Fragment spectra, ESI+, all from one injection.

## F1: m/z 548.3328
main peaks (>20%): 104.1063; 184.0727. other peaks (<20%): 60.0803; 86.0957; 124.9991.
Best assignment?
Composition C27H51NO8P+; not identified further. Confidence 0.94. Retention time: 811 s.
Peaks: 60.0803 = C3H10N+ | 86.0957 = C5H12N+ | 104.1063 = C5H14NO+ | 124.9991 = C2H6O4P+ | 184.0727 = C5H15NO4P+

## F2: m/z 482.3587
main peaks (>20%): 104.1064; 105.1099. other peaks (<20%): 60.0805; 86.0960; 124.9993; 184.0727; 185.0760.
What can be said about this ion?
C24H52NO6P, seen as [M+H]+: LPC O-16:0. Retention time: 812 s.
Peaks: 60.0805 = C3H10N+ | 86.0960 = C5H12N+ | 104.1064 = C5H14NO+ | 124.9993 = C2H6O4P+ | 184.0727 = C5H15NO4P+

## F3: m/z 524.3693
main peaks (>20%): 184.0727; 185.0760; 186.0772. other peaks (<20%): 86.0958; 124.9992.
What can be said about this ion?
Lipid: LPC 18:0 (C26H54NO7P, [M+H]+). Retention time: 813 s.
Peaks: 86.0958 = C5H12N+ | 124.9992 = C2H6O4P+ | 184.0727 = C5H15NO4P+

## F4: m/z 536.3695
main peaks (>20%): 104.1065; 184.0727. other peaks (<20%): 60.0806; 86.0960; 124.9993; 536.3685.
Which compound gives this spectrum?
Fragments are those of a lysophosphatidylcholine. Mass fits LPC 19:1, C27H54NO7P, as [M+H]+. Retention time: 813 s.
Peaks: 60.0806 = C3H10N+ | 86.0960 = C5H12N+ | 104.1065 = C5H14NO+ | 124.9993 = C2H6O4P+ | 184.0727 = C5H15NO4P+ | 536.3685 = C27H55NO7P+ precursor

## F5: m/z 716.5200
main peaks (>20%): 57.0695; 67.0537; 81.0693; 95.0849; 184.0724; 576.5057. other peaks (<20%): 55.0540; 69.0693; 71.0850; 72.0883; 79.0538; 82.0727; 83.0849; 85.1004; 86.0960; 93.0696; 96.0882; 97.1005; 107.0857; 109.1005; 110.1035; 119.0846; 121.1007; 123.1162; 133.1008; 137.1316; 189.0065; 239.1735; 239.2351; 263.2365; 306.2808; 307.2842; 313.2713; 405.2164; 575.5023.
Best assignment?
Composition C39H75NO8P+; not identified further. Confidence 1.00. Retention time: 814 s.
Peaks: 55.0540 = C4H7+ | 57.0695 = C4H9+ | 67.0537 = C5H7+ | 69.0693 = C5H9+ | 71.0850 = C5H11+ | 79.0538 = C6H7+ | 81.0693 = C6H9+ | 83.0849 = C6H11+ | 85.1004 = C6H13+ | 86.0960 = C5H12N+ | 93.0696 = C7H9+ | 95.0849 = C7H11+ | 97.1005 = C7H13+ | 107.0857 = C8H11+ | 109.1005 = C8H13+ | 119.0846 = C9H11+ | 121.1007 = C9H13+ | 123.1162 = C9H15+ | 133.1008 = C10H13+ | 137.1316 = C10H17+ | 184.0724 = C5H15NO4P+ | 239.2351 = C16H31O+ | 313.2713 = C19H37O3+ | 576.5057 = C33H71NO4P+ loss of C6H4O4

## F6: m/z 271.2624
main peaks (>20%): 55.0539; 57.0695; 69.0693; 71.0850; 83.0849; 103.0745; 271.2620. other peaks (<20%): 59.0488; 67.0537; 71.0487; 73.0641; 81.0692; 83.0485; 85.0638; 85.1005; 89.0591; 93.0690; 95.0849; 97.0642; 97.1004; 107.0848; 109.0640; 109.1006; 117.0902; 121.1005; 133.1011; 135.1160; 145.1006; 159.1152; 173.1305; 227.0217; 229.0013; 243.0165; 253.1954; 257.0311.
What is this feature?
Likely formula C17H34O2 ([M+H]+, ion C17H35O2+). Likely class: Fatty Acyls. Confidence 0.95. Retention time: 815 s.
Peaks: 55.0539 = C4H7+ | 57.0695 = C4H9+ | 59.0488 = C3H7O+ | 67.0537 = C5H7+ | 69.0693 = C5H9+ | 71.0487 = C4H7O+ | 71.0850 = C5H11+ | 73.0641 = C4H9O+ loss of C13H26O | 81.0692 = C6H9+ loss of C11H26O2 | 83.0485 = C5H7O+ loss of C12H28O | 83.0849 = C6H11+ loss of C11H24O2 | 85.0638 = C5H9O+ loss of C12H26O | 85.1005 = C6H13+ loss of C11H22O2 | 93.0690 = C7H9+ loss of C10H26O2 | 95.0849 = C7H11+ loss of C10H24O2 | 97.0642 = C6H9O+ loss of C11H26O | 97.1004 = C7H13+ loss of C10H22O2 | 103.0745 = C5H11O2+ loss of C12H24 | 107.0848 = C8H11+ loss of C9H24O2 | 109.1006 = C8H13+ loss of C9H22O2 | 117.0902 = C6H13O2+ loss of C11H22 | 121.1005 = C9H13+ loss of C8H22O2 | 135.1160 = C10H15+ loss of C7H20O2 | 271.2620 = C17H35O2+ precursor

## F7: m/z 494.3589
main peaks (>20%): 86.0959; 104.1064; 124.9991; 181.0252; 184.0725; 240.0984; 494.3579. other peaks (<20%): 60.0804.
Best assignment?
Lipid LPC O-17:1 (C25H52NO6P, [M+H]+); chains and positions are not fixed. Confidence 0.98. Retention time: 816 s.
Peaks: 60.0804 = C3H10N+ | 86.0959 = C5H12N+ | 104.1064 = C5H14NO+ | 124.9991 = C2H6O4P+ | 181.0252 = C5H10O5P+ | 184.0725 = C5H15NO4P+ | 240.0984 = C8H19NO5P+ | 494.3579 = C25H53NO6P+ precursor

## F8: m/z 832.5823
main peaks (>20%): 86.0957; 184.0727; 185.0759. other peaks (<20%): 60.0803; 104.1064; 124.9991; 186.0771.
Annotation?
Lipid: PC 40:7 (C48H82NO8P, [M+H]+). Retention time: 817 s.
Peaks: 60.0803 = C3H10N+ | 86.0957 = C5H12N+ | 104.1064 = C5H14NO+ | 124.9991 = C2H6O4P+ | 184.0727 = C5H15NO4P+

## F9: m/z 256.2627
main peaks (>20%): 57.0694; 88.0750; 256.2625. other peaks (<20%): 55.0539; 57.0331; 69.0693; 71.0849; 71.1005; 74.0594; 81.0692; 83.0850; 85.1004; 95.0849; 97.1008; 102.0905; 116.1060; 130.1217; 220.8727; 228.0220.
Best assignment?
[M+H]+, C16H33NO, CCCCCCCCCCCCCCCC(N)=O, Palmitamide [level 2] Lipid shorthand: FA 16:0 amide. Chain, branch and double-bond positions are not determined. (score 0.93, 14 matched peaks). Retention time: 817 s.
Peaks: 55.0539 = C4H7+ | 57.0694 = C4H9+ loss of C12H25NO | 69.0693 = C5H9+ loss of C11H25NO | 71.0849 = C5H11+ loss of C11H23NO | 74.0594 = C3H8NO+ loss of C13H26 | 81.0692 = C6H9+ loss of C10H25NO | 83.0850 = C6H11+ loss of C10H23NO | 85.1004 = C6H13+ loss of C10H21NO | 88.0750 = C4H10NO+ loss of C12H24 | 95.0849 = C7H11+ loss of C9H23NO | 97.1008 = C7H13+ loss of C9H21NO | 102.0905 = C5H12NO+ loss of C11H22 | 116.1060 = C6H14NO+ loss of C10H20 | 130.1217 = C7H16NO+ loss of C9H18 | 256.2625 = C16H34NO+ precursor

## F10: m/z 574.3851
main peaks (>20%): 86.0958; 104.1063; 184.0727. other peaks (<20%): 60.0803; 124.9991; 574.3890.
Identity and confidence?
Lipid: LPC 22:3 (C30H56NO7P, [M+H]+). Double-bond position and branching are not determined. Retention time: 818 s.
Peaks: 60.0803 = C3H10N+ | 86.0958 = C5H12N+ | 104.1063 = C5H14NO+ | 124.9991 = C2H6O4P+ | 184.0727 = C5H15NO4P+ | 574.3890 = C30H57NO7P+ precursor

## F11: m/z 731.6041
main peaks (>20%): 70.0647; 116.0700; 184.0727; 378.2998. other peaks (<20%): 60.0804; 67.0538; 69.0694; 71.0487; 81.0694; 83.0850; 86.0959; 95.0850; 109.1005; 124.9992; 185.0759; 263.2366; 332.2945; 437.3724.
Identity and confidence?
Level 3: SM 36:1;O2 | C41H83N2O6P | [M+H]+. Retention time: 819 s.
Peaks: 60.0804 = C3H10N+ | 67.0538 = C5H7+ | 69.0694 = C5H9+ | 70.0647 = C4H8N+ | 71.0487 = C4H7O+ | 81.0694 = C6H9+ | 83.0850 = C6H11+ | 86.0959 = C5H12N+ | 95.0850 = C7H11+ | 109.1005 = C8H13+ | 116.0700 = C5H10NO2+ | 124.9992 = C2H6O4P+ | 184.0727 = C5H15NO4P+ | 378.2998 = C26H38N2+• | 437.3724 = C24H54O4P+

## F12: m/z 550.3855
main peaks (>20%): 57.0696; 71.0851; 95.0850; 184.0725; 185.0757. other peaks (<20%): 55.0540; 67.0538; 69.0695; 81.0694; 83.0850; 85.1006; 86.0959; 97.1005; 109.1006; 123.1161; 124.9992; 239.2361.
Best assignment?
Level 3: LPC 20:1 | C28H56NO7P | [M+H]+. Retention time: 820 s.
Peaks: 55.0540 = C4H7+ | 57.0696 = C4H9+ | 67.0538 = C5H7+ | 69.0695 = C5H9+ | 71.0851 = C5H11+ | 81.0694 = C6H9+ | 83.0850 = C6H11+ | 85.1006 = C6H13+ | 86.0959 = C5H12N+ | 95.0850 = C7H11+ | 97.1005 = C7H13+ | 109.1006 = C8H13+ | 123.1161 = C9H15+ | 124.9992 = C2H6O4P+ | 184.0725 = C5H15NO4P+ | 239.2361 = C16H31O+

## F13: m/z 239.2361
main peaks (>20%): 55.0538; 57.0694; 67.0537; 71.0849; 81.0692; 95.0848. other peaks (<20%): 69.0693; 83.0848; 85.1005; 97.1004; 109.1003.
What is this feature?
Composition C16H31O+; not identified further. Likely class: Fatty Acyls. Confidence 1.00. Retention time: 821 s.
Peaks: 55.0538 = C4H7+ loss of C12H24O | 57.0694 = C4H9+ loss of C12H22O | 67.0537 = C5H7+ loss of C11H24O | 69.0693 = C5H9+ loss of C11H22O | 71.0849 = C5H11+ loss of C11H20O | 81.0692 = C6H9+ loss of C10H22O | 83.0848 = C6H11+ loss of C10H20O | 85.1005 = C6H13+ loss of C10H18O | 95.0848 = C7H11+ loss of C9H20O | 97.1004 = C7H13+ loss of C9H18O | 109.1003 = C8H13+ loss of C8H18O

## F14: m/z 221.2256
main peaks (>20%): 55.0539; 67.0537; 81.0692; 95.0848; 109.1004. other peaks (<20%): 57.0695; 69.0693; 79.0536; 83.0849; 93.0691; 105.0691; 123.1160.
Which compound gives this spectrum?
Composition C16H29+; not identified further. Confidence 1.00. Retention time: 823 s.
Peaks: 55.0539 = C4H7+ loss of C12H22 | 57.0695 = C4H9+ loss of C12H20 | 67.0537 = C5H7+ loss of C11H22 | 69.0693 = C5H9+ loss of C11H20 | 79.0536 = C6H7+ loss of C10H22 | 81.0692 = C6H9+ loss of C10H20 | 83.0849 = C6H11+ loss of C10H18 | 93.0691 = C7H9+ loss of C9H20 | 95.0848 = C7H11+ loss of C9H18 | 109.1004 = C8H13+ loss of C8H16 | 123.1160 = C9H15+ loss of C7H14

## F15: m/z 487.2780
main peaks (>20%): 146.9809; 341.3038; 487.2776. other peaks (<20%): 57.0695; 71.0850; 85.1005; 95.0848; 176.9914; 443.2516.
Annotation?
Composition C23H45NaO7P+; not identified further. Possibly formed in the source. Confidence 0.90. Retention time: 823 s.
Peaks: 57.0695 = C4H9+ | 71.0850 = C5H11+ | 85.1005 = C6H13+ | 95.0848 = C7H11+ | 146.9809 = C2H5NaO4P+ | 176.9914 = C3H7NaO5P+ | 341.3038 = C21H41O3+ loss of C2H4NaO4P | 487.2776 = C23H45NaO7P+ precursor

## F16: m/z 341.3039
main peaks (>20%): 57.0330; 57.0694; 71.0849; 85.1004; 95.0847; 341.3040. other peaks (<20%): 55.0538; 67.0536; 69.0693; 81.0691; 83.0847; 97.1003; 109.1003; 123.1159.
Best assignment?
Composition C21H41O3+; not identified further. Confidence 1.00. Retention time: 823 s.
Peaks: 55.0538 = C4H7+ | 57.0330 = C3H5O+ | 57.0694 = C4H9+ | 67.0536 = C5H7+ | 69.0693 = C5H9+ | 71.0849 = C5H11+ | 81.0691 = C6H9+ | 83.0847 = C6H11+ | 85.1004 = C6H13+ | 95.0847 = C7H11+ | 97.1003 = C7H13+ | 109.1003 = C8H13+ | 123.1159 = C9H15+ | 341.3040 = C21H41O3+ precursor

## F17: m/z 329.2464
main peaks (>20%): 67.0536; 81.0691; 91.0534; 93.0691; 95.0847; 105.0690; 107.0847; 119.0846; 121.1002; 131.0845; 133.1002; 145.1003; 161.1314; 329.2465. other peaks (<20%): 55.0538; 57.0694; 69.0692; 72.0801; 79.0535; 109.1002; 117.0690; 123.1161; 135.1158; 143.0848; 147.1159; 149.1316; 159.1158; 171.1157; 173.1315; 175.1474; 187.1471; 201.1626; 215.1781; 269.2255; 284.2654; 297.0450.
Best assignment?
Composition C22H33O2+; not identified further. Confidence 1.00. Retention time: 825 s.
Peaks: 55.0538 = C4H7+ | 57.0694 = C4H9+ | 67.0536 = C5H7+ | 69.0692 = C5H9+ | 79.0535 = C6H7+ | 81.0691 = C6H9+ | 91.0534 = C7H7+ | 93.0691 = C7H9+ | 95.0847 = C7H11+ | 105.0690 = C8H9+ | 107.0847 = C8H11+ | 109.1002 = C8H13+ | 117.0690 = C9H9+ | 119.0846 = C9H11+ | 121.1002 = C9H13+ | 123.1161 = C9H15+ | 131.0845 = C10H11+ loss of C12H22O2 | 133.1002 = C10H13+ loss of C12H20O2 | 135.1158 = C10H15+ loss of C12H18O2 | 143.0848 = C11H11+ loss of C11H22O2 | 145.1003 = C11H13+ loss of C11H20O2 | 147.1159 = C11H15+ loss of C11H18O2 | 149.1316 = C11H17+ loss of C11H16O2 | 159.1158 = C12H15+ loss of C10H18O2 | 161.1314 = C12H17+ loss of C10H16O2 | 171.1157 = C13H15+ loss of C9H18O2 | 173.1315 = C13H17+ loss of C9H16O2 | 175.1474 = C13H19+ loss of C9H14O2 | 187.1471 = C14H19+ loss of C8H14O2 | 201.1626 = C15H21+ loss of C7H12O2 | 215.1781 = C16H23+ loss of C6H10O2 | 329.2465 = C22H33O2+ precursor

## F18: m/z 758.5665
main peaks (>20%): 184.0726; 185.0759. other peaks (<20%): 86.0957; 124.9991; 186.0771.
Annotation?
Lipid: PC 34:2 (C42H80NO8P, [M+H]+). Retention time: 825 s.
Peaks: 86.0957 = C5H12N+ | 124.9991 = C2H6O4P+ | 184.0726 = C5H15NO4P+

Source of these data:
Organism or sample type: Homo sapiens
MS platform: Orbitrap Fusion Lumos
Method: C18 HSS T3, positive mode
Extract: cold ethanol protein precipitation
Material: plasma (NIST SRM 1950)
Title: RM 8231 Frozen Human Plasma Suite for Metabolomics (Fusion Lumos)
